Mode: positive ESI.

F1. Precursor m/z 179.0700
**++++ [70-100%]** 147.0440 [C9H7O2+ coumaroyl acylium]
**+++ [30-70%]** 119.0491 [C8H7O+ (C2H4O2 lost)], 161.0596 [C10H9O2+ (H2O lost)], 179.0704 [C10H11O3+ precursor]
**++ [10-30%]** 55.0182 [C3H3O+ (C7H8O2 lost)], 56.9651, 105.0699 [C8H9+ (C2H2O3 lost)], 133.0647 [C9H9O+ (CH2O2 lost)]
**+ [0-10%]** 91.0540 [C7H7+ benzyl/tropylium], 148.0476, 150.0268, 151.0752 [C9H11O2+ (CO lost)], 162.0632
Call: Coniferyl aldehyde, C10H10O3, [M+H]+, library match (level 2). SMILES COc1cc(C=CC=O)ccc1O Regioisomers cannot be ruled out by MS2. Retention 9.8 min.

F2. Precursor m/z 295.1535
**++++ [70-100%]** 93.0698 [C7H9+], 157.0493 [C7H9O4+ (C9H14O lost)]
**+++ [30-70%]** 115.0391 [C5H7O3+ (C11H16O2 lost)], 121.1011 [C9H13+ (C7H10O5 lost)]
**++ [10-30%]** 79.0540 [C6H7+], 83.0490 [C5H7O+], 91.0541 [C7H7+], 107.0857 [C8H11+ (C8H12O5 lost)], 119.0856 [C9H11+ (C7H12O5 lost)], 129.0182 [C5H5O4+ (C11H18O lost)], 149.0959 [C10H13O+ (C6H10O4 lost)], 158.0529
**+ [0-10%]** 69.0335 [C4H5O+], 81.0698 [C6H9+], 85.0283 [C4H5O2+], 105.0695 [C8H9+ (C8H14O5 lost)], 131.0856 [C10H11+ (C6H12O5 lost)], 250.9466
Call: Composition C16H23O5+; not identified further. Possibly formed in the source. (p = 0.96). Retention 9.8 min.

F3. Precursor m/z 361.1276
**++++ [70-100%]** 179.0699 [C10H11O3+ (C9H10O4 lost)], 329.1006 [C18H17O6+ (CH4O lost)]
**+++ [30-70%]** 137.0594 [C8H9O2+], 147.0439 [C9H7O2+], 167.0704 [C9H11O3+ (C10H10O4 lost)], 175.0383 [C10H7O3+ (C9H14O4 lost)], 207.0649 [C11H11O4+ (C8H10O3 lost)], 333.1325 [C18H21O6+ (CO lost)]
**++ [10-30%]** 75.0258, 163.0753 [C10H11O2+ (C9H10O5 lost)], 181.0498 [C9H9O4+ (C10H12O3 lost)], 223.0762, 241.0856 [C15H13O3+ (C4H8O4 lost)], 251.0703 [C16H11O3+ (C3H10O4 lost)], 269.0798 [C16H13O4+ (C3H8O3 lost)], 283.0951 [C17H15O4+ (C2H6O3 lost)], 311.0919 [C18H15O5+ (CH6O2 lost)], 330.1086 [C18H18O6+•]
Call: Composition C19H21O7+; not identified further. (p = 0.98). Retention 9.9 min.

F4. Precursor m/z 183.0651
**++++ [70-100%]** 95.0490 [C6H7O+ (C3H4O3 lost)]
**+++ [30-70%]** 123.0439 [C7H7O2+ (C2H4O2 lost)], 155.0703 [C8H11O3+ (CO lost)]
**++ [10-30%]** 77.0385 [C6H5+ (C3H6O4 lost)], 83.0490, 98.9839, 113.9637, 140.0466 [C7H8O3+•], 183.0656 [C9H11O4+ precursor]
**+ [0-10%]** 81.0698, 95.0853, 100.9567, 107.0856, 123.0803, 125.0959, 127.0153, 141.9586, 147.1161
Call: C9H10O4, [M+H]+: Syringaldehyde or an isomer (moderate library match). COc1cc(C=O)cc(OC)c1O. Retention 9.9 min.

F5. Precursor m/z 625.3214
**++++ [70-100%]** 93.0697 [C7H9+], 121.1011 [C9H13+]
**+++ [30-70%]** 149.0959 [C10H13O+]
**++ [10-30%]** 79.0540 [C6H7+], 83.0489 [C5H7O+], 91.0540 [C7H7+], 107.0853 [C8H11+], 111.0440 [C6H7O2+], 119.0854 [C9H11+], 137.0600 [C8H9O2+], 167.0700 [C9H11O3+]
**+ [0-10%]** 85.0283 [C4H5O2+], 111.0806 [C7H11O+], 131.0850 [C10H11+], 135.0806 [C9H11O+], 167.1066 [C10H15O2+], 181.0490 [C9H9O4+], 203.1065 [C13H15O2+]
Call: Composition C32H49O12+; not identified further. (p = 1.00). Retention 9.9 min.
Ranked candidates for C16H24O6 [2M+H]+: C=CC1(C)CCC=C(C)C(=O)OC2C(O)C(C)OC(O1)C2O, p=0.18 | C=CC1(C)CCC=C(C)C(=O)OC2C(C)OC(O1)C(O)C2O, p=0.15 | not listed, p=0.67

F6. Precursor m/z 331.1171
**++++ [70-100%]** 299.0911 [C17H15O5+ (CH4O lost)]
**++ [10-30%]** 91.0542 [C7H7+], 98.9840, 137.0601 [C8H9O2+ (C10H10O4 lost)], 149.0597 [C9H9O2+ (C9H10O4 lost)], 177.0549 [C10H9O3+ (C8H10O3 lost)], 179.0704 [C10H11O3+ (C8H8O3 lost)], 211.0755 [C14H11O2+ (C4H8O4 lost)], 271.0967 [C16H15O4+ (C2H4O2 lost)], 284.0684 [C16H12O5+•], 300.0969, 303.1222 [C17H19O5+ (CO lost)]
**+ [0-10%]** 121.1014 [C9H13+], 149.0233 [C8H5O3+ (C10H14O3 lost)], 167.0703 [C9H11O3+ (C9H8O3 lost)], 239.0704 [C15H11O3+ (C3H8O3 lost)], 243.1013 [C15H15O3+ (C3H4O3 lost)], 267.0661
Call: Likely formula C18H18O6 ([M+H]+, ion C18H19O6+). (p = 0.72). Retention 9.9 min.

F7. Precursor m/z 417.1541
**++++ [70-100%]** 167.0700 [C9H11O3+], 181.0492 [C9H9O4+]
**+++ [30-70%]** 191.0701 [C11H11O3+]
**++ [10-30%]** 131.0491 [C9H7O+], 173.0593 [C11H9O2+]
**+ [0-10%]** 107.0490, 145.0649, 163.0751 [C10H11O2+], 182.0523, 205.0860, 233.0805 [C13H13O4+ (C9H12O4 lost)], 282.9410, 359.6767, 361.7987, 386.9667, 417.1547 [C22H25O8+ precursor]
Call: Composition C22H25O8+; not identified further. (p = 1.00). Retention 10.0 min.

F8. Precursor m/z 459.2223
**++++ [70-100%]** 93.0698 [C7H9+], 121.1011 [C9H13+]
**+++ [30-70%]** 83.0491 [C5H7O+]
**++ [10-30%]** 71.0490 [C4H7O+], 85.0283 [C4H5O2+], 91.0542 [C7H7+], 107.0854 [C8H11+], 111.0440 [C6H7O2+], 119.0854 [C9H11+], 131.0858 [C10H11+], 149.0959 [C10H13O+]
**+ [0-10%]** 79.0540 [C6H7+], 81.0698 [C6H9+], 95.0490 [C6H7O+], 99.0442 [C5H7O2+], 105.0699 [C8H9+], 108.0441, 123.1166 [C9H15+]
Call: Formula only (level 4): C22H34O10, [M+H]+. Retention 10.0 min.

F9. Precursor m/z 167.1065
**++++ [70-100%]** 93.0698 [C7H9+ (C3H6O2 lost)], 121.1011 [C9H13+ (CH2O2 lost)]
**+++ [30-70%]** 137.0595 [C8H9O2+ (C2H6 lost)]
**++ [10-30%]** 75.0437 [C3H7O2+ (C7H8 lost)], 84.9593, 111.0803 [C7H11O+ (C3H4O lost)], 139.0748 [C8H11O2+ (C2H4 lost)], 149.0960 [C10H13O+ (H2O lost)], 167.1058 [C10H15O2+ precursor]
**+ [0-10%]** 79.0538 [C6H7+ (C4H8O2 lost)], 81.0696 [C6H9+ (C4H6O2 lost)], 91.0540 [C7H7+ (C3H8O2 lost)], 107.0489 [C7H7O+ (C3H8O lost)], 107.0850 [C8H11+ (C2H4O2 lost)], 109.0649, 111.0203, 122.1044, 139.1112
Call: Likely formula C10H14O2 ([M+H]+, ion C10H15O2+). (p = 0.85). Retention 10.0 min.
Ranked candidates for C10H14O2 [M+H]+: Wine lactone, CC1=CC2OC(=O)C(C)C2CC1, p=0.30 | CC1=CCC2C(C)C(=O)OCC12, p=0.11 | 3,5-dimethyl-3a,6,7,7a-tetrahydro-3H-1-benzofuran-2-one, CC1=CC2C(CC1)OC(=O)C2C, p=0.05 | not listed, p=0.54

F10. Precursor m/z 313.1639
**++++ [70-100%]** 93.0699 [C7H9+], 121.1011 [C9H13+ (C7H12O6 lost)]
**++ [10-30%]** 91.0542 [C7H7+], 149.0960 [C10H13O+ (C6H12O5 lost)]
**+ [0-10%]** 79.0542 [C6H7+], 81.0698 [C6H9+], 83.0490, 95.0854 [C7H11+], 97.0285 [C5H5O2+], 105.0699 [C8H9+], 107.0855 [C8H11+], 111.0442 [C6H7O2+], 111.0804 [C7H11O+], 119.0854 [C9H11+ (C7H14O6 lost)], 131.0855 [C10H11+ (C6H14O6 lost)], 137.0596, 137.0961, 139.1116 [C9H15O+ (C7H10O5 lost)]
Call: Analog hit: [(2S,3R,4S,5S,6R)-3,4,5-trihydroxy-6-(hydroxymethyl)oxan-2-yl] (2E,6E)-8-hydroxy-2,6-dimethylocta-2,6-dienoate | CC(=CCO)CCC=C(C)C(=O)OC1OC(CO)C(O)C(O)C1O | [M+H]+ | delta -34.0055 | -H2O2. So [M+H]+ of C16H24O6. The scaffold is a hypothesis. Retention 10.0 min.

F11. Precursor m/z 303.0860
**++++ [70-100%]** 163.0387 [C9H7O3+ (C7H8O3 lost)]
**+++ [30-70%]** 133.0643 [C9H9O+ (C7H6O5 lost)], 137.0594 [C8H9O2+ (C8H6O4 lost)], 147.0438 [C9H7O2+ (C7H8O4 lost)], 167.0338 [C8H7O4+ (C8H8O2 lost)], 303.0854 [C16H15O6+ precursor]
**++ [10-30%]** 107.0488 [C7H7O+ (C9H8O5 lost)], 137.0233 [C7H5O3+ (C9H10O3 lost)], 151.0386 [C8H7O3+ (C8H8O3 lost)], 151.0751 [C9H11O2+ (C7H4O4 lost)], 257.0453, 285.0746 [C16H13O5+ (H2O lost)], 286.2186
**+ [0-10%]** 149.0597 [C9H9O2+ (C7H6O4 lost)], 179.0697 [C10H11O3+ (C6H4O3 lost)], 261.0397 [C13H9O6+ (C3H6 lost)], 270.0840, 287.0504
Call: Composition C16H15O6+; not identified further. (p = 1.00). Retention 10.0 min.

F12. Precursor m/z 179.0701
**++++ [70-100%]** 147.0438 [C9H7O2+ coumaroyl acylium]
**+++ [30-70%]** 161.0596 [C10H9O2+ (H2O lost)], 179.0701 [C10H11O3+ precursor]
**++ [10-30%]** 55.0180 [C3H3O+ (C7H8O2 lost)], 56.9650, 105.0695 [C8H9+ (C2H2O3 lost)], 119.0489 [C8H7O+ (C2H4O2 lost)], 133.0643 [C9H9O+ (CH2O2 lost)]
**+ [0-10%]** 91.0539 [C7H7+ benzyl/tropylium], 148.0472, 150.0271, 151.0753 [C9H11O2+ (CO lost)], 162.0625
Call: Neutral formula C10H10O3 ([M+H]+); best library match Coniferyl aldehyde, SMILES c1cc(C=CC=O)cc(OC)c1O. Retention 10.0 min.

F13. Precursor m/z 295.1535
**++++ [70-100%]** 93.0697 [C7H9+]
**+++ [30-70%]** 121.1009 [C9H13+ (C7H10O5 lost)]
**++ [10-30%]** 79.0540 [C6H7+], 83.0489 [C5H7O+], 91.0540 [C7H7+], 95.0854 [C7H11+], 107.0853 [C8H11+ (C8H12O5 lost)], 119.0852 [C9H11+ (C7H12O5 lost)], 131.0852 [C10H11+ (C6H12O5 lost)], 149.0960 [C10H13O+ (C6H10O4 lost)], 157.0493 [C7H9O4+ (C9H14O lost)]
**+ [0-10%]** 67.0541 [C5H7+], 69.0333 [C4H5O+], 81.0698 [C6H9+], 85.0282 [C4H5O2+], 95.0489 [C6H7O+], 105.0697 [C8H9+ (C8H14O5 lost)], 111.0441 [C6H7O2+ (C10H16O3 lost)]
Call: Composition C16H23O5+; not identified further. (p = 0.99). Retention 10.0 min.

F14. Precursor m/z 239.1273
**++++ [70-100%]** 105.0334 [C7H5O+ (C6H14O3 lost)], 163.0751 [C10H11O2+ (C3H8O2 lost)]
**++ [10-30%]** 59.0493 [C3H7O+ (C10H12O3 lost)], 85.0284 [C4H5O2+ (C9H14O2 lost)]
**+ [0-10%]** 106.0370, 123.0439, 164.0788
Call: Likely formula C13H18O4 ([M+H]+, ion C13H19O4+). (p = 0.97). Retention 10.0 min.
Ranked candidates for C13H18O4 [M+H]+: 2-[2-(2-methoxyethoxy)ethoxy]-1-phenylethanone, COCCOCCOCC(=O)c1ccccc1, p=0.14 | 1-(2-hydroxypropoxy)propan-2-yl benzoate, CC(O)COCC(C)OC(=O)c1ccccc1, p=0.09 | not listed, p=0.77

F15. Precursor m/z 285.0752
**++++ [70-100%]** 285.0757 [C16H13O5+ precursor]
**++ [10-30%]** 121.0280 [C7H5O2+ (C9H8O3 lost)], 270.0516 [C15H10O5+•]
**+ [0-10%]** 62.9995, 70.9058, 98.9841, 107.0485 [C7H7O+ (C9H6O4 lost)], 160.9767, 235.2742, 253.0858
Call: Likely formula C16H12O5 ([M+H]+, ion C16H13O5+). (p = 0.74). Retention 10.0 min.
Ranked candidates: 2-(2,5-dihydroxy-4-methoxyphenyl)chromen-4-one, COc1cc(O)c(-c2cc(=O)c3ccccc3o2)cc1O as [M+H]+, p=0.08 | COc1cc(O)cc(-c2cc(=O)c3ccccc3o2)c1O as [M+H]+ (in silico), p=0.05 | 2-(4-hydroxyphenyl)-5-methoxychromenylium-6,7-diol, COc1c(O)c(O)cc2[o+]c(-c3ccc(O)cc3)ccc12 as [M]+, p=0.04 | not listed, p=0.83

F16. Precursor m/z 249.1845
**++++ [70-100%]** 161.0958 [C11H13O+ (C5H12O lost)]
**++ [10-30%]** 59.0492 [C3H7O+ (C13H18O lost)], 118.0777 [C9H10+•]
**+ [0-10%]** 133.1012 [C10H13+ (C6H12O2 lost)], 150.0680, 176.1205, 189.1273
Call: Composition C16H25O2+; not identified further. (p = 0.98). Retention 10.0 min.

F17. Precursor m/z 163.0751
**++++ [70-100%]** 105.0334 [C7H5O+ (C3H6O lost)]
**+++ [30-70%]** 163.0750 [C10H11O2+ precursor]
**++ [10-30%]** 89.0596, 106.0368, 131.0493 [C9H7O+ (CH4O lost)], 145.0647 [C10H9O+ (H2O lost)]
**+ [0-10%]** 57.0700, 95.0855, 101.0550, 103.0544 [C8H7+ (C2H4O2 lost)], 107.0853, 121.1013, 135.0443 [C8H7O2+ (C2H4 lost)], 135.0804 [C9H11O+ (CO lost)], 140.8799
Call: Composition C10H11O2+; not identified further. Possibly formed in the source. (p = 1.00). Retention 10.1 min.

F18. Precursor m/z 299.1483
**++++ [70-100%]** 93.0697 [C7H9+], 121.1009 [C9H13+ (C6H10O6 lost)]
**++ [10-30%]** 97.0283 [C5H5O2+], 131.0860 [C10H11+ (C5H12O6 lost)], 149.0959 [C10H13O+ (C5H10O5 lost)]
**+ [0-10%]** 69.0333 [C4H5O+], 79.0541 [C6H7+], 91.0540 [C7H7+], 94.0728, 95.0855 [C7H11+], 105.0699, 107.0852 [C8H11+ (C7H12O6 lost)], 119.0855, 121.0286, 122.1044, 137.0964 [C9H13O+ (C6H10O5 lost)], 177.0915, 257.0811
Call: Composition C15H23O6+; not identified further. (p = 1.00). Retention 10.1 min.

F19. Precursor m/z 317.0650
**++++ [70-100%]** 317.0649 [C16H13O7+ precursor]
**+++ [30-70%]** 135.0441 [C8H7O2+ (C8H6O5 lost)], 302.0422 [C15H10O7+•]
**+ [0-10%]** 53.0282, 107.0493 [C7H7O+], 131.9606, 137.0597 [C8H9O2+ (C8H4O5 lost)], 163.0387 [C9H7O3+ (C7H6O4 lost)], 174.0018, 179.0703, 202.0860
Call: Composition C16H13O7+; not identified further. (p = 1.00). Retention 10.1 min.

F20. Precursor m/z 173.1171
**++++ [70-100%]** 67.0543 [C5H7+ (C4H10O3 lost)], 109.1009 [C8H13+ (CH2O2 + H2O lost)]
**++ [10-30%]** 132.0037
**+ [0-10%]** 55.0541, 57.0702 [C4H9+ (C5H8O3 lost)], 59.0493 [C3H7O+ (C6H10O2 lost)], 61.0063, 81.0699 [C6H9+ (C3H8O3 lost)], 83.0855 [C6H11+ (C3H6O3 lost)], 95.0853 [C7H11+ (C2H6O3 lost)], 130.1587, 155.0706, 155.1067 [C9H15O2+ (H2O lost)]
Call: Composition C9H17O3+; not identified further. (p = 1.00). Retention 10.1 min.

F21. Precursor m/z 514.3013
**++++ [70-100%]** 93.0698 [C7H9+], 121.1010 [C9H13+]
**+++ [30-70%]** 83.0490 [C5H7O+], 149.0957 [C10H13O+]
**++ [10-30%]** 69.0335 [C4H5O+], 75.0439 [C3H7O2+], 85.0284 [C4H5O2+], 95.0853 [C7H11+], 107.0853 [C8H11+], 111.0440 [C6H7O2+], 119.0855 [C9H11+], 129.0546 [C6H9O3+], 137.0596 [C8H9O2+], 167.1066 [C10H15O2+], 295.1538 [C16H23O5+], 313.1650 [C16H25O6+]
**+ [0-10%]** 111.0803 [C7H11O+], 139.1115 [C9H15O+]
Call: Likely formula C26H40O9 ([M+NH4]+, ion C26H44NO9+). (p = 0.97). Retention 10.2 min.

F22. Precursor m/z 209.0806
**++++ [70-100%]** 84.9597, 177.0546 [C10H9O3+ (CH4O lost)]
**+++ [30-70%]** 55.0181 [C3H3O+ (C8H10O3 lost)], 93.0697 [C7H9+ (C4H4O4 lost)], 121.0645 [C8H9O+ (C3H4O3 lost)], 121.1012 [C9H13+ (C2O4 lost)], 140.0341, 149.0596 [C9H9O2+ (C2H4O2 lost)], 158.0444, 180.1389, 191.0700 [C11H11O3+ (H2O lost)], 209.0803 [C11H13O4+ precursor]
**++ [10-30%]** 103.0540 [C8H7+ (C3H6O4 lost)], 131.0494 [C9H7O+ (C2H6O3 lost)], 145.0287 [C9H5O2+ (C2H8O2 lost)], 153.0551 [C8H9O3+ (C3H4O lost)], 181.0866 [C10H13O3+ (CO lost)]
**+ [0-10%]** 149.0962
Call: Composition C11H13O4+; not identified further. (p = 1.00). Retention 10.2 min.
Ranked candidates for C11H12O4 [M+H]+: COC(=O)C1=CC2OC1(C)C1(CC1)C2=O, p=0.14 | Sinapaldehyde, COc1cc(C=CC=O)cc(OC)c1O, p=0.06 | not listed, p=0.80

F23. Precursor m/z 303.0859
**++++ [70-100%]** 167.0338 [C8H7O4+ (C8H8O2 lost)]
**+++ [30-70%]** 163.0385 [C9H7O3+ (C7H8O3 lost)], 185.0084 [C7H5O6+ (C9H10 lost)], 286.2194, 303.0860 [C16H15O6+ precursor]
**++ [10-30%]** 137.0229 [C7H5O3+ (C9H10O3 lost)], 137.0599 [C8H9O2+ (C8H6O4 lost)], 139.0022, 166.9974, 285.0389, 285.0726
**+ [0-10%]** 111.1169, 149.0596 [C9H9O2+ (C7H6O4 lost)], 153.0182 [C7H5O4+ (C9H10O2 lost)], 153.0536 [C8H9O3+ (C8H6O3 lost)], 162.8754, 235.2106, 287.1277
Call: Composition C16H15O6+; not identified further. (p = 0.99). Retention 10.2 min.

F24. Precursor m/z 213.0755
**++++ [70-100%]** 198.0521 [C9H10O5+•], 213.0755 [C10H13O5+ precursor]
**++ [10-30%]** 67.0542 [C5H7+ (C5H6O5 lost)], 81.0699 [C6H9+ (C4H4O5 lost)], 93.0699 [C7H9+ (C3H4O5 lost)], 95.0853 [C7H11+ (C3H2O5 lost)], 107.0856 [C8H11+ (C2H2O5 lost)], 121.1011, 135.1166, 149.1324, 183.0290 [C8H7O5+ (C2H6 lost)], 183.0649 [C9H11O4+ (CH2O lost)]
**+ [0-10%]** 79.0540 [C6H7+ (C4H6O5 lost)], 91.0540 [C7H7+ (C3H6O5 lost)], 133.1012, 159.1166, 172.1693, 195.1372
Call: Likely formula C10H12O5 ([M+H]+, ion C10H13O5+). (p = 0.94). Retention 10.2 min.
Ranked candidates for C10H12O5 [M+H]+: 4,5,7-trimethoxy-1,3-benzodioxole, COc1cc(OC)c2c(c1OC)OCO2, p=0.19 | 4,5,6-trimethoxy-1,3-benzodioxole, COc1cc2c(c(OC)c1OC)OCO2, p=0.10 | not listed, p=0.71

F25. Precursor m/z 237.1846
**++++ [70-100%]** 127.1116 [C8H15O+ (C7H10O lost)], 133.1010 [C10H13+ (C5H12O2 lost)], 151.1116 [C10H15O+ (C5H10O lost)]
**+++ [30-70%]** 81.0697 [C6H9+ (C9H16O2 lost)], 109.0648 [C7H9O+ (C8H16O lost)], 109.1011 [C8H13+ (C7H12O2 lost)], 154.9671
**++ [10-30%]** 93.0697 [C7H9+ (C8H16O2 lost)], 105.0697 [C8H9+ (C7H16O2 lost)], 107.0854 [C8H11+ (C7H14O2 lost)], 119.0853 [C9H11+ (C6H14O2 lost)], 123.1166 [C9H15+ (C6H10O2 lost)], 145.1011, 155.1066 [C9H15O2+ (C6H10 lost)], 159.1166 [C12H15+ (C3H10O2 lost)], 175.1483 [C13H19+ (C2H6O2 lost)], 177.1279 [C12H17O+ (C3H8O lost)], 219.1741 [C15H23O+ (H2O lost)]
Call: Composition C15H25O2+; not identified further. (p = 1.00). Retention 10.3 min.

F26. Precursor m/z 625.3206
**++++ [70-100%]** 93.0699 [C7H9+], 121.1010 [C9H13+]
**+++ [30-70%]** 149.0959 [C10H13O+]
**++ [10-30%]** 79.0541 [C6H7+], 83.0489 [C5H7O+], 91.0541 [C7H7+], 107.0854 [C8H11+], 111.0438 [C6H7O2+], 119.0857 [C9H11+], 131.0852 [C10H11+], 137.0599 [C8H9O2+], 147.0803 [C10H11O+], 167.1066 [C10H15O2+]
**+ [0-10%]** 75.0439 [C3H7O2+], 95.0855 [C7H11+], 135.0804 [C9H11O+], 161.0961 [C11H13O+], 183.0646 [C9H11O4+]
Call: Composition C32H49O12+; not identified further. (p = 1.00). Retention 10.3 min.
Ranked candidates for C16H24O6 [2M+H]+: C=CC1(C)CCC=C(C)C(=O)OC2C(O)C(C)OC(O1)C2O, p=0.18 | C=CC1(C)CCC=C(C)C(=O)OC2C(C)OC(O1)C(O)C2O, p=0.15 | not listed, p=0.67

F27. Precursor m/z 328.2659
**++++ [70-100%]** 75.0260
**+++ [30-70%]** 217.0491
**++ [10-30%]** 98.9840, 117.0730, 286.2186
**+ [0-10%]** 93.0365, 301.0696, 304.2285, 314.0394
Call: No confident match or formula. Retention 10.3 min.

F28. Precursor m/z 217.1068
**++++ [70-100%]** 155.0701 [C8H11O3+ (C2H6O2 lost)]
**+++ [30-70%]** 111.0441 [C6H7O2+ (C4H10O3 lost)], 173.0806 [C8H13O4+ (C2H4O lost)], 217.1060 [C10H17O5+ precursor]
**++ [10-30%]** 69.0698 [C5H9+ (C5H8O5 lost)], 81.0697 [C6H9+ (C4H8O5 lost)], 83.0489 [C5H7O+ (C5H10O4 lost)], 101.0597 [C5H9O2+ (C5H8O3 lost)]
**+ [0-10%]** 55.0544 [C4H7+ (C6H10O5 lost)], 85.0646, 93.0698 [C7H9+ (C3H8O5 lost)], 95.0854 [C7H11+ (C3H6O5 lost)], 111.1169 [C8H15+ (C2H2O5 lost)], 135.9258, 159.1163, 173.1335, 174.0839, 199.0963 [C10H15O4+ (H2O lost)]
Call: Composition C10H17O5+; not identified further. (p = 0.93). Retention 10.3 min.

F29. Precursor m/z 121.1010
**++++ [70-100%]** 93.0698 [C7H9+ (C2H4 lost)]
**+++ [30-70%]** 121.1009 [C9H13+ precursor]
**++ [10-30%]** 52.9071, 79.0541 [C6H7+ (C3H6 lost)], 105.0700 [C8H9+ (CH4 lost)]
Call: Composition C9H13+; not identified further. (p = 1.00). Retention 10.3 min.

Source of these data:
The study covers: Bacteria, Fungi
Acquired on: Q Exactive Plus
Method: reverse phase LC-MS/MS, Q Exactive Plus
Extract: 50% methanol soak
Material: wood shavings extract
Project: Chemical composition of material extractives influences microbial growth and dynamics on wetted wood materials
